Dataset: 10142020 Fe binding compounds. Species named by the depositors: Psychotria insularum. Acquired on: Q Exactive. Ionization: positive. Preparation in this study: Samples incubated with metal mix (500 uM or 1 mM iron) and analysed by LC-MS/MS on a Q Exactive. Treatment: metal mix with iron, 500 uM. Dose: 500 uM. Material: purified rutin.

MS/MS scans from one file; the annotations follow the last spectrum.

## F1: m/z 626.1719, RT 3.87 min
301.034[999] = C15H9O7+, 273.040[305] = C14H9O6+, 245.045[51] = C13H9O5+, 129.055[59] = C6H9O3+, 85.029[135] = C4H5O2+
## F2: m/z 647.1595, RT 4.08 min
647.160[999] = precursor, 571.489[38], 353.863[38], 339.048[39] = C16H12NaO7+, 338.040[67] = C16H11NaO7+•, 331.136[31], 331.102[203], 313.105[97] = C16H18NaO5+, 313.068[108] = C15H14NaO6+, 313.022[51] = C12H9O10+, 145.024[38]
## F3: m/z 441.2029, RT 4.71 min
441.202[38] = precursor, 312.975[32], 265.155[372] = C14H21N2O3+, 248.129[45] = C14H18NO3+, 177.055[999] = C10H9O3+, 145.029[264] = C9H5O2+
## F4: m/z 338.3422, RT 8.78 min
338.342[999] = precursor, 321.316[373] = C22H41O+, 312.726[41], 312.696[87], 303.305[358] = C22H39+, 247.243[54], 240.232[53] = C15H30NO+, 198.185[50] = C12H24NO+, 191.179[41], 177.163[57], 163.148[111] = C12H19+, 156.138[65] = C9H18NO+, 153.127[54], 149.133[168] = C11H17+, 142.123[78] = C8H16NO+, 139.112[80] = C9H15O+, 135.117[241] = C10H15+, 128.107[78] = C7H14NO+, 125.133[45] = C9H17+, 125.097[86] = C8H13O+, 123.117[99] = C9H15+, 121.101[186] = C9H13+, 114.092[171] = C6H12NO+, 111.118[165] = C8H15+, 111.081[67] = C7H11O+, 109.102[152] = C8H13+, 107.086[110] = C8H11+, 100.076[121] = C5H10NO+, 97.102[407] = C7H13+, 97.065[125] = C6H9O+, 95.086[288] = C7H11+, 93.070[128] = C7H9+, 86.060[51] = C4H8NO+, 85.102[111] = C6H13+, 83.086[362] = C6H11+, 81.070[255] = C6H9+

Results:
F1 (626.1719): The ion is C27H32NO16+.
F2 (647.1595): [M+Na]+ of C28H32O16: isorhamnetin-3-O-rutinoside, COc1cc(-c2oc3cc(O)cc(O)c3c(=O)c2OC2OC(COC3OC(C)C(O)C(O)C3O)C(O)C(O)C2O)ccc1O, or an isomer much like it. Likely class: Flavonoids.
Structure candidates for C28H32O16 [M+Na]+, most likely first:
  COc1cc(-c2oc3cc(O)cc(O)c3c(=O)c2OCC2OC(OC3OC(C)C(O)C(O)C3O)C(O)C(O)C2O)ccc1O, p=25%
  isorhamnetin-3-O-rutinoside, COc1cc(-c2oc3cc(O)cc(O)c3c(=O)c2OC2OC(COC3OC(C)C(O)C(O)C3O)C(O)C(O)C2O)ccc1O, p=22%
  Isorhamnetin 3-O-neohesperidoside, COc1cc(-c2oc3cc(O)cc(O)c3c(=O)c2OC2OC(CO)C(O)C(O)C2OC2OC(C)C(O)C(O)C2O)ccc1O, p=13%
  COc1cc(-c2oc3cc(O)cc(O)c3c(=O)c2OC2OC(CO)C(OC3OC(C)C(O)C(O)C3O)C(O)C2O)ccc1O, p=6%
  other, p=34%
F3 (441.2029): Level 3: C24H28N2O6 | [M+H]+ | Diferuloyl putrescine or isomer | COc1cc(C=CC(=O)NCCCCNC(=O)C=Cc2ccc(O)c(OC)c2)ccc1O. Compound class: Benzenoids > Phenols.
F4 (338.3422): Likely formula C22H43NO ([M+H]+, ion C22H44NO+). Likely class: Fatty Acyls.
